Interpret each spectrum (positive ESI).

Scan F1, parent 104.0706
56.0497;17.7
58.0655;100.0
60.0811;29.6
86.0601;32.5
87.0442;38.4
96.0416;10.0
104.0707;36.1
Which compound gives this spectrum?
The ion is C4H10NO2+. Estimated probability 1.00. Observed at 129 s. CE 40.
Assigned peaks: 104.0707 = precursor | 87.0442 = C4H7O2+ (loss of NH3) | 86.0601 = C4H8NO+ (loss of H2O) | 60.0811 = C3H10N+ (loss of CO2) | 58.0655 = C3H8N+ (loss of CH2O2) | 56.0497 = C3H6N+ (loss of CH4O2)

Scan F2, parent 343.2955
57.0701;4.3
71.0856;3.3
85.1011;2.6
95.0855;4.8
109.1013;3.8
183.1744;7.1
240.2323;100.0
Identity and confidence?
C19H38N2O3, seen as [M+H]+. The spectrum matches Lauramidopropyl betaine, CCCCCCCCCCCC(=O)NCCC[N+](C)(C)CC(=O)[O-] (MSI level 2). Branching and double-bond position are not determined by this spectrum. Observed at 230 s. CE 40.
Assigned peaks: 240.2323 = C15H30NO+ | 183.1744 = C12H23O+ | 109.1013 = C8H13+ | 95.0855 = C7H11+ | 85.1011 = C6H13+ | 71.0856 = C5H11+ | 57.0701 = C4H9+

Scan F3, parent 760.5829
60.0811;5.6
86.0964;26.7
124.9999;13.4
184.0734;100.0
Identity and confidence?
[M+H]+ of PC 34:1, C42H82NO8P (rule-based lipid annotation). Sum composition; the individual chains are not resolved. Observed at 222 s. CE 40.
Assigned peaks: 184.0734 = C5H15NO4P+ | 124.9999 = C2H6O4P+ | 86.0964 = C5H12N+ | 60.0811 = C3H10N+

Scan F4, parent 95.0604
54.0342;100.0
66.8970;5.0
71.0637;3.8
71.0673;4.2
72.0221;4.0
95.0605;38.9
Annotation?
The ion is C5H7N2+. Estimated probability 0.98. Observed at 62 s. CE 40.
Assigned peaks: 95.0605 = precursor | 54.0342 = C3H4N+ (loss of C2H3N)

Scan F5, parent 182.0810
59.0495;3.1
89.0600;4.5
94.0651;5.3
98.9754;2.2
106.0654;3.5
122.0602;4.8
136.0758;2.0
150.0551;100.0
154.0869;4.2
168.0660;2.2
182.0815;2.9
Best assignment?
Ion C9H12NO3+, likely [M+H]+ of C9H11NO3; structure open. Estimated probability 0.84. Observed at 249 s. CE 40.
Assigned peaks: 182.0815 = precursor | 154.0869 = C8H12NO2+ (loss of CO) | 150.0551 = C8H8NO2+ (loss of CH4O) | 122.0602 = C7H8NO+ (loss of C2H4O2) | 94.0651 = C6H8N+ (loss of C3H4O3) | 89.0600 = C4H9O2+ (loss of C5H3NO)

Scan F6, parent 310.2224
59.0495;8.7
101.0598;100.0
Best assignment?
Ion C14H32NO6+, likely [M+NH4]+ of C14H28O6; structure open. Estimated probability 0.99. Observed at 194 s. CE 40.
Assigned peaks: 101.0598 = C5H9O2+ | 59.0495 = C3H7O+

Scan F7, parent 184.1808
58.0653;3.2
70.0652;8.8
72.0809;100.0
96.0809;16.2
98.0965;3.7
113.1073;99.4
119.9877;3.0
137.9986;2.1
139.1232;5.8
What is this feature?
The ion is C10H22N3+. Estimated probability 1.00. Observed at 36 s. CE 40.
Assigned peaks: 139.1232 = C8H15N2+ (loss of C2H7N) | 113.1073 = C6H13N2+ (loss of C4H9N) | 96.0809 = C6H10N+ (loss of C4H12N2) | 72.0809 = C4H10N+ | 70.0652 = C4H8N+

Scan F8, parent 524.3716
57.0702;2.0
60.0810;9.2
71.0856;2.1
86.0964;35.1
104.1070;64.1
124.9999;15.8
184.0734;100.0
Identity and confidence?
lysophosphatidylcholine; LPC 18:0; C26H54NO7P; [M+H]+. The spectrum gives chain length, not branching or attachment site. Observed at 232 s. CE 40.
Assigned peaks: 184.0734 = C5H15NO4P+ | 124.9999 = C2H6O4P+ | 104.1070 = C5H14NO+ | 86.0964 = C5H12N+ | 60.0810 = C3H10N+

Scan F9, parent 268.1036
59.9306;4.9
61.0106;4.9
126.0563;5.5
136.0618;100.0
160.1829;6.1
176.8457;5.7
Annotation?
The ion is C10H14N5O4+. Estimated probability 0.98. Observed at 37 s. CE 40.
Assigned peaks: 136.0618 = C5H6N5+
Ranked candidates for C10H13N5O4 [M+H]+: 20% Adenosine, Nc1ncnc2c1ncn2C1OC(CO)C(O)C1O | 7% 2-(hydroxymethyl)-5-(2-imino-1H-purin-9-yl)oxolane-3,4-diol, N=c1nc2c(c[nH]1)ncn2C1OC(CO)C(O)C1O | 3% 2-(6-aminopurin-9-yl)oxane-3,4,5-triol, Nc1ncnc2c1ncn2C1OCC(O)C(O)C1O | 70% other

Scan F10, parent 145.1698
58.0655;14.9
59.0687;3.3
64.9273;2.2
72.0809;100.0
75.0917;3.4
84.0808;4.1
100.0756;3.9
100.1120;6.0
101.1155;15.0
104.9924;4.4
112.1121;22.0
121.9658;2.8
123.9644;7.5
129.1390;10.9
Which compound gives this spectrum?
The ion is C8H21N2+. Estimated probability 1.00. Observed at 6 s. CE 40.
Assigned peaks: 129.1390 = C7H17N2+ (loss of CH4) | 100.1120 = C6H14N+ (loss of C2H7N) | 72.0809 = C4H10N+ (loss of C4H11N) | 58.0655 = C3H8N+ (loss of C5H13N)

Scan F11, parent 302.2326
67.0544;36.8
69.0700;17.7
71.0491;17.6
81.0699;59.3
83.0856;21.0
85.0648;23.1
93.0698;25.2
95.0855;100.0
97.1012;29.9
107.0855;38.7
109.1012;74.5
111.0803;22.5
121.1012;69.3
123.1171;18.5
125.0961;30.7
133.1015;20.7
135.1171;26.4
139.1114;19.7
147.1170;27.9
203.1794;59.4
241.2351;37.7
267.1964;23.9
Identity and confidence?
Ion C16H32NO4+, likely [M+NH4]+ of C16H28O4; structure open. Estimated probability 0.96. Observed at 227 s. CE 40.
Assigned peaks: 267.1964 = C16H27O3+ (loss of H2O + NH3) | 203.1794 = C15H23+ (loss of CH9NO4) | 147.1170 = C11H15+ | 139.1114 = C9H15O+ | 135.1171 = C10H15+ | 133.1015 = C10H13+ | 125.0961 = C8H13O+ | 123.1171 = C9H15+ | 121.1012 = C9H13+ | 111.0803 = C7H11O+ | 109.1012 = C8H13+ | 107.0855 = C8H11+ | 97.1012 = C7H13+ | 95.0855 = C7H11+ | 93.0698 = C7H9+ | 85.0648 = C5H9O+ | 83.0856 = C6H11+ | 81.0699 = C6H9+ | 71.0491 = C4H7O+ | 69.0700 = C5H9+ | 67.0544 = C5H7+

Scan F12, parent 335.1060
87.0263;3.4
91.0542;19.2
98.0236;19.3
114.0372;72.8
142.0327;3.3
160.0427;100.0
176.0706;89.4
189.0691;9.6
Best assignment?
C16H18N2O4S, seen as [M+H]+. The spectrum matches Penicillin G, CC1(C)SC2C(NC(=O)Cc3ccccc3)C(=O)N2C1C(=O)O (MSI level 2). Observed at 232 s. CE 40.
Assigned peaks: 176.0706 = C10H10NO2+ | 160.0427 = C6H10NO2S+ | 142.0327 = C6H8NOS+ | 114.0372 = C5H8NS+ | 98.0236 = C4H4NO2+ | 91.0542 = C7H7+ benzyl/tropylium | 87.0263 = C4H7S+

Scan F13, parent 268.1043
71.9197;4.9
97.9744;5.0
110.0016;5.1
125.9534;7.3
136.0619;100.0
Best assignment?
The ion is C10H14N5O4+. Estimated probability 0.99. Observed at 62 s. CE 40.
Assigned peaks: 136.0619 = C5H6N5+
Ranked candidates for C10H13N5O4 [M+H]+: 27% Adenosine, Nc1ncnc2c1ncn2C1OC(CO)C(O)C1O | 5% 2-(hydroxymethyl)-5-(2-imino-1H-purin-9-yl)oxolane-3,4-diol, N=c1nc2c(c[nH]1)ncn2C1OC(CO)C(O)C1O | 68% other

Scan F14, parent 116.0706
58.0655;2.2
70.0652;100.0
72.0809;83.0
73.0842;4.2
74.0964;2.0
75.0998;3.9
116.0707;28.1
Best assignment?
C5H9NO2, seen as [M+H]+; assigned to Proline, O=C(O)C1CCCN1. Class: Carboxylic acids and derivatives. Estimated probability 0.94. Observed at 6 s. CE 40.
Assigned peaks: 116.0707 = precursor | 72.0809 = C4H10N+ (loss of CO2) | 70.0652 = C4H8N+ pyrrolinium (proline/pyrrolidine immonium)
Ranked candidates for C5H9NO2 [M+H]+: 94% Proline, O=C(O)C1CCCN1 | 6% other

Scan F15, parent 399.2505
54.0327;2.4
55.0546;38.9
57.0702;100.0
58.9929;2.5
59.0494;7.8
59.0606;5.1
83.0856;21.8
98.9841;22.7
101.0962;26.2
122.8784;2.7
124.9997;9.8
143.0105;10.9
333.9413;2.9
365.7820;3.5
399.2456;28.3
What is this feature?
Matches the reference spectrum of Tri(butoxyethyl)phosphate. Formula C18H39O7P, ion [M+H]+, structure CCCCOCCOP(=O)(OCCOCCCC)OCCOCCCC. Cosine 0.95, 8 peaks. Observed at 182 s. CE 40.
Assigned peaks: 143.0105 = C2H8O5P+ | 124.9997 = C2H6O4P+ | 101.0962 = C6H13O+ (piece *CCOCCCC) | 98.9841 = H4O4P+ | 83.0856 = C6H11+ | 59.0494 = C3H7O+ | 57.0702 = C4H9+ (piece *CCCC) | 55.0546 = C4H7+

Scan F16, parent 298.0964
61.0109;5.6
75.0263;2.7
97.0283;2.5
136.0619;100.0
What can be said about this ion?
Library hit: 5'-methylthioadenosine; C11H15N5O3S; [M+H]+; CSCC1OC(n2cnc3c(N)ncnc32)C(O)C1O. Observed at 254 s. CE 40.
Assigned peaks: 136.0619 = C5H6N5+ protonated adenine | 97.0283 = C5H5O2+ | 75.0263 = C3H7S+ | 61.0109 = C2H5S+

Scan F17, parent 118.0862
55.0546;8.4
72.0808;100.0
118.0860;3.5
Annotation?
The ion is C5H12NO2+. Estimated probability 1.00. Observed at 125 s. CE 40.
Assigned peaks: 118.0860 = precursor | 72.0808 = C4H10N+ (loss of CH2O2) | 55.0546 = C4H7+ (loss of CH5NO2)

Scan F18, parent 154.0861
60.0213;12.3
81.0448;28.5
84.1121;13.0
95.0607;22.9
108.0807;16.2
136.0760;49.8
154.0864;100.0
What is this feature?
Ion C8H12NO2+, likely [M+H]+ of C8H11NO2; structure open. Estimated probability 0.91. Observed at 252 s. CE 40.
Assigned peaks: 154.0864 = precursor | 136.0760 = C8H10NO+ (loss of H2O) | 108.0807 = C7H10N+ (loss of CH2O2)
Ranked candidates for C8H11NO2 [M+H]+: 28% 4-Deoxypyridoxine, Cc1ncc(CO)c(C)c1O | 72% other

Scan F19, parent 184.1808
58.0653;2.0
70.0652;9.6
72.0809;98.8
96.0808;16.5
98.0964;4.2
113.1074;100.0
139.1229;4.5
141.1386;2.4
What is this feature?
The ion is C10H22N3+. Estimated probability 1.00. Observed at 15 s. CE 40.
Assigned peaks: 139.1229 = C8H15N2+ (loss of C2H7N) | 113.1074 = C6H13N2+ (loss of C4H9N) | 98.0964 = C6H12N+ (loss of C4H10N2) | 96.0808 = C6H10N+ (loss of C4H12N2) | 72.0809 = C4H10N+ | 70.0652 = C4H8N+

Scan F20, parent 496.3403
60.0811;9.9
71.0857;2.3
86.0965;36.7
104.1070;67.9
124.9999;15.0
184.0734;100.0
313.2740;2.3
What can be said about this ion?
[M+H]+ of LPC 16:0, C24H50NO7P (rule-based lipid annotation). The spectrum gives chain length, not branching or attachment site. Observed at 229 s. CE 40.
Assigned peaks: 184.0734 = C5H15NO4P+ | 124.9999 = C2H6O4P+ | 104.1070 = C5H14NO+ | 86.0965 = C5H12N+ | 60.0811 = C3H10N+

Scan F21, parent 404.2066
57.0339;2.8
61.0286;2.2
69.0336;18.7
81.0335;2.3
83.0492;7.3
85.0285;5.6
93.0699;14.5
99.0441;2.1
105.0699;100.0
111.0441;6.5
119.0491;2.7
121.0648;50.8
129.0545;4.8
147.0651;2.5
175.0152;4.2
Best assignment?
Ion C22H30NO6+, likely [M+NH4]+ of C22H26O6; structure open. Estimated probability 0.98. Observed at 192 s. CE 40.
Assigned peaks: 129.0545 = C6H9O3+ | 121.0648 = C8H9O+ | 111.0441 = C6H7O2+ | 105.0699 = C8H9+ | 93.0699 = C7H9+ | 85.0285 = C4H5O2+ | 83.0492 = C5H7O+ | 69.0336 = C4H5O+
Ranked candidates for C22H26O6 [M+NH4]+: 41% Cc1ccc(C2OC3COC(c4ccc(C)cc4)OC3C(C(O)CO)O2)cc1 | 9% Cc1ccc(C2OCC(C(O)C(O)C3COC(c4ccc(C)cc4)O3)O2)cc1 | 4% Cc1ccccc1C1OC2COC(c3ccccc3C)OC2C(C(O)CO)O1 | 3% Cc1ccc(C2OCC(C3OC(c4ccc(C)cc4)OC3C(O)CO)O2)cc1 | 43% other

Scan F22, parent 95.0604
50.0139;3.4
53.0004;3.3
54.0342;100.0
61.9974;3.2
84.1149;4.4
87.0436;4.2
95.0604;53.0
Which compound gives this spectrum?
The ion is C5H7N2+. Estimated probability 0.97. Observed at 100 s. CE 40.
Assigned peaks: 95.0604 = precursor | 54.0342 = C3H4N+ (loss of C2H3N)

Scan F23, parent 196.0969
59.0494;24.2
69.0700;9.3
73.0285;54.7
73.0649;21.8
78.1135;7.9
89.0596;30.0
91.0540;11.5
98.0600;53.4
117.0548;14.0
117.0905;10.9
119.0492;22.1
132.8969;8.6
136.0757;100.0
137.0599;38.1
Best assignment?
The ion is C10H14NO3+. Estimated probability 0.99. Observed at 219 s. CE 40.
Assigned peaks: 137.0599 = C8H9O2+ (loss of C2H5NO) | 136.0757 = C8H10NO+ (loss of C2H4O2) | 119.0492 = C8H7O+ (loss of C2H7NO2) | 117.0548 = C5H9O3+ (loss of C5H5N) | 98.0600 = C5H8NO+ (loss of C5H6O2) | 91.0540 = C7H7+ | 89.0596 = C4H9O2+ | 73.0649 = C4H9O+ | 73.0285 = C3H5O2+ | 69.0700 = C5H9+ | 59.0494 = C3H7O+
Ranked candidates for C10H13NO3 [M+H]+: 26% Tyrosine methyl ester, COC(=O)C(N)Cc1ccc(O)cc1 | 6% N-Acetyldopamine, CC(=O)NCCc1ccc(O)c(O)c1 | 68% other

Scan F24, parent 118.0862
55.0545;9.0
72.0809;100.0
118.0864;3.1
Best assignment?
The ion is C5H12NO2+. Estimated probability 1.00. Observed at 89 s. CE 40.
Assigned peaks: 118.0864 = precursor | 72.0809 = C4H10N+ (loss of CH2O2) | 55.0545 = C4H7+ (loss of CH5NO2)

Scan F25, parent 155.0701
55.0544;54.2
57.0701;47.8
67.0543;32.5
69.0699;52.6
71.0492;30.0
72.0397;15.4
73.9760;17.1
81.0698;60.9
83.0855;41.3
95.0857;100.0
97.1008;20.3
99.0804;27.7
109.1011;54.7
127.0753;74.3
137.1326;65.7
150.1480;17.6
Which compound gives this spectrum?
The ion is C8H11O3+. Estimated probability 1.00. Observed at 184 s. CE 40.
Assigned peaks: 127.0753 = C7H11O2+ (loss of CO) | 99.0804 = C6H11O+ (loss of C2O2) | 83.0855 = C6H11+ (loss of C2O3) | 81.0698 = C6H9+ (loss of C2H2O3) | 71.0492 = C4H7O+ (loss of C4H4O2) | 69.0699 = C5H9+ (loss of C3H2O3) | 67.0543 = C5H7+ (loss of C3H4O3) | 57.0701 = C4H9+ (loss of C4H2O3) | 55.0544 = C4H7+
Ranked candidates for C8H10O3 [M+H]+: 7% hexahydrophthalic anhydride, O=C1OC(=O)C2CCCCC12 | 6% Hydroxytyrosol, OCCc1ccc(O)c(O)c1 | 87% other

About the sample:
Source: Mus musculus
MS platform: Thermo Q Exactive Plus Orbitrap
This injection: dose: 20 ng/mL; treatment: IL-4; time: 16 hours; genotype: wild type; material: bone marrow-derived macrophages; chromatography: HILIC; XBridge Amide (100 x 4.6mm, 3.5um)
Data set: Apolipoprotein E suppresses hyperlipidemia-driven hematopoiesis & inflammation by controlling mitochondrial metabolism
